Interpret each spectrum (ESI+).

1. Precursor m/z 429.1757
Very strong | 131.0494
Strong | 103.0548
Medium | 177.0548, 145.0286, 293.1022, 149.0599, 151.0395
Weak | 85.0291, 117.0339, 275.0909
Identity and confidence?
Composition C20H29O10+; not identified further. Confidence 0.91. CE 27.5.
Assigned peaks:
- 293.1022 C15H17O6+
- 177.0548 C10H9O3+
- 151.0395 C8H7O3+
- 149.0599 C9H9O2+
- 145.0286 C9H5O2+
- 131.0494 C9H7O+
- 103.0548 C8H7+
- 85.0291 C4H5O2+

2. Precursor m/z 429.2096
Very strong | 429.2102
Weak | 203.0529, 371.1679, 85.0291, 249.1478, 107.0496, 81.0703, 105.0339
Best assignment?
Ion C19H34NaO9+, likely [M+Na]+ of C19H34O9; structure open. Confidence 0.97. CE 27.5.
Assigned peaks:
- 429.2102 precursor
- 371.1679 C16H28NaO8+ (C3H6O lost)
- 249.1478 C13H22NaO3+
- 203.0529 C6H12NaO6+
- 107.0496 C7H7O+
- 105.0339 C7H5O+
- 85.0291 C4H5O2+
- 81.0703 C6H9+
Structure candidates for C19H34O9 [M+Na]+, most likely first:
- Kiwiionoside, CC(O)C=CC1(O)C(C)(C)CC(OC2OC(CO)C(O)C(O)C2O)CC1(C)O, p=0.14
- not listed, p=0.86

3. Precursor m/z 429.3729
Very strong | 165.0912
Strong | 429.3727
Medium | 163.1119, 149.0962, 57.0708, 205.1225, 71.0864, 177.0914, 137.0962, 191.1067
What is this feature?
Composition C29H49O2+; not identified further. Confidence 0.99. CE 27.5.
Assigned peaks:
- 429.3727 precursor
- 205.1225 C13H17O2+
- 191.1067 C12H15O2+
- 177.0914 C11H13O2+
- 165.0912 C10H13O2+
- 163.1119 C11H15O+
- 149.0962 C10H13O+
- 137.0962 C9H13O+
- 71.0864 C5H11+
- 57.0708 C4H9+

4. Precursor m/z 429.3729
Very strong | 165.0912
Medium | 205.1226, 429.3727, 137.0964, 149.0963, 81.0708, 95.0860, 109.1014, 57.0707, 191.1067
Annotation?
Composition C29H49O2+; not identified further. Likely class: Prenol lipids. Confidence 0.99. CE 27.5.
Assigned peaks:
- 429.3727 precursor
- 205.1226 C13H17O2+
- 191.1067 C12H15O2+
- 165.0912 C10H13O2+
- 149.0963 C10H13O+
- 137.0964 C9H13O+
- 109.1014 C8H13+
- 95.0860 C7H11+
- 81.0708 C6H9+
- 57.0707 C4H9+

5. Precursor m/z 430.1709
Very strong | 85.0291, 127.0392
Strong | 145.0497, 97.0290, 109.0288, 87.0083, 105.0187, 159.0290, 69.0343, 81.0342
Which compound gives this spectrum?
Ion C19H28NO10+, likely [M+NH4]+ of C19H24O10; structure open. Confidence 0.97. CE 27.5.
Assigned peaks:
- 159.0290 C6H7O5+
- 145.0497 C6H9O4+
- 127.0392 C6H7O3+
- 109.0288 C6H5O2+
- 105.0187 C3H5O4+
- 97.0290 C5H5O2+
- 87.0083 C3H3O3+
- 85.0291 C4H5O2+
- 81.0342 C5H5O+
- 69.0343 C4H5O+
Structure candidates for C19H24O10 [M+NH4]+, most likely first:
- C=CCc1ccc(OC2OC(COC(=O)CC(=O)O)C(O)C(O)C2O)c(OC)c1, p=0.26
- not listed, p=0.74

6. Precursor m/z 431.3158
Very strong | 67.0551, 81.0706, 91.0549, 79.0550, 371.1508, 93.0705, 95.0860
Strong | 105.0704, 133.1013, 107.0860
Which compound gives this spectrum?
Ion C27H43O4+, likely [M+H]+ of C27H42O4; structure open. Confidence 0.73. CE 27.5.
Assigned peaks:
- 133.1013 C10H13+
- 107.0860 C8H11+
- 105.0704 C8H9+
- 95.0860 C7H11+
- 93.0705 C7H9+
- 91.0549 C7H7+
- 81.0706 C6H9+
- 79.0550 C6H7+
- 67.0551 C5H7+

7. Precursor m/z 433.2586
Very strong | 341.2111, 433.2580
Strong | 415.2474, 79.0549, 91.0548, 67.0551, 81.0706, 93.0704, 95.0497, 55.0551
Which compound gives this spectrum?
Composition C25H37O6+; not identified further. Confidence 1.00. CE 27.5.
Assigned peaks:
- 433.2580 precursor
- 415.2474 C25H35O5+ (H2O lost)
- 341.2111 C22H29O3+ (C3H8O3 lost)
- 95.0497 C6H7O+
- 93.0704 C7H9+
- 91.0548 C7H7+
- 81.0706 C6H9+
- 79.0549 C6H7+
- 67.0551 C5H7+
- 55.0551 C4H7+

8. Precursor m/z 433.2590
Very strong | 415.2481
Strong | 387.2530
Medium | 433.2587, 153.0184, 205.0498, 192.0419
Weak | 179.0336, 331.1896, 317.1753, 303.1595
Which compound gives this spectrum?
Ion C25H37O6+, likely [M+H]+ of C25H36O6; structure open. Confidence 1.00. CE 27.5.
Assigned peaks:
- 433.2587 precursor
- 415.2481 C25H35O5+ (H2O lost)
- 387.2530 C24H35O4+ (CH2O2 lost)
- 331.1896 C20H27O4+
- 205.0498 C11H9O4+
- 179.0336 C9H7O4+
- 153.0184 C7H5O4+
Structure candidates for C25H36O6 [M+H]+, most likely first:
- O=C(O)CCCCCCCCCCCCCCCc1cc(=O)c2c(O)cc(O)cc2o1 (in silico), p=0.19
- not listed, p=0.81

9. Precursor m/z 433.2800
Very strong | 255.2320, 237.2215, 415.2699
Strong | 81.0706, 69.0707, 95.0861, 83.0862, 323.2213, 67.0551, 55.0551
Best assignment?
Ion C22H41O8+, likely [M+H]+ of C22H40O8; structure open. Confidence 0.98. CE 27.5.
Assigned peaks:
- 415.2699 C22H39O7+ (H2O lost)
- 323.2213 C19H31O4+
- 255.2320 C16H31O2+
- 237.2215 C16H29O+
- 95.0861 C7H11+
- 83.0862 C6H11+
- 81.0706 C6H9+
- 69.0707 C5H9+
- 67.0551 C5H7+
- 55.0551 C4H7+

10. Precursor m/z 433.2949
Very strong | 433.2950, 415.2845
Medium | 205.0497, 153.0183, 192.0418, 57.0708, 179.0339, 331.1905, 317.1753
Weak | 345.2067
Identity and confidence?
Composition C26H41O5+; not identified further. Confidence 1.00. CE 27.5.
Assigned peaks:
- 433.2950 precursor
- 415.2845 C26H39O4+ (H2O lost)
- 345.2067 C21H29O4+ (C5H12O lost)
- 331.1905 C20H27O4+
- 317.1753 C19H25O4+
- 205.0497 C11H9O4+
- 192.0418 C10H8O4+•
- 179.0339 C9H7O4+
- 153.0183 C7H5O4+
- 57.0708 C4H9+

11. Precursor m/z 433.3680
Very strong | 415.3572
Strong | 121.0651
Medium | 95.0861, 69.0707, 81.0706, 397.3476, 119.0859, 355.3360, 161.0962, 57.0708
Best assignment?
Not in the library, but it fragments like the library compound (CC(C)CCCC(C)C1CCC2C3CC4OC45CC(O)CCC5(C)C3CCC12C) offset by +30.0106 = +CH2O. That gives C28H48O3 ([M+H]+). The scaffold is a hypothesis. CE 27.5.
Assigned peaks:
- 415.3572 C28H47O2+ (H2O lost)
- 397.3476 C28H45O+ (2 H2O lost)
- 161.0962 C11H13O+
- 121.0651 C8H9O+
- 119.0859 C9H11+
- 95.0861 C7H11+
- 81.0706 C6H9+
- 69.0707 C5H9+

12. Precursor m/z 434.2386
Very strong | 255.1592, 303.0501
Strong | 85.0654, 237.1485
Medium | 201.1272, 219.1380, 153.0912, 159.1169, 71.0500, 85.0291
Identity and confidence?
Ion C20H36NO9+, likely [M+NH4]+ of C20H32O9; structure open. Confidence 0.98. CE 27.5.
Assigned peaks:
- 255.1592 C14H23O4+
- 237.1485 C14H21O3+
- 219.1380 C14H19O2+
- 201.1272 C14H17O+
- 159.1169 C12H15+
- 153.0912 C9H13O2+
- 85.0654 C5H9O+
- 85.0291 C4H5O2+
- 71.0500 C4H7O+
Structure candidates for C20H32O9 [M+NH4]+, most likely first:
- O=C(O)CCCC1CCC(=O)C1CC=CCCOC1OC(CO)C(O)C(O)C1O (in silico), p=0.13
- Ethyl 7-epi-12-hydroxyjasmonate glucoside, CCOC(=O)CC1CCC(=O)C1CC=CCCOC1OC(CO)C(O)C(O)C1O, p=0.06
- not listed, p=0.81

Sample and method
Organism listed for the study: Salix chienii
Instrument: Q Exactive
Study: Reference metabolome of Salix chienii, several tissues, redundant spectra removed
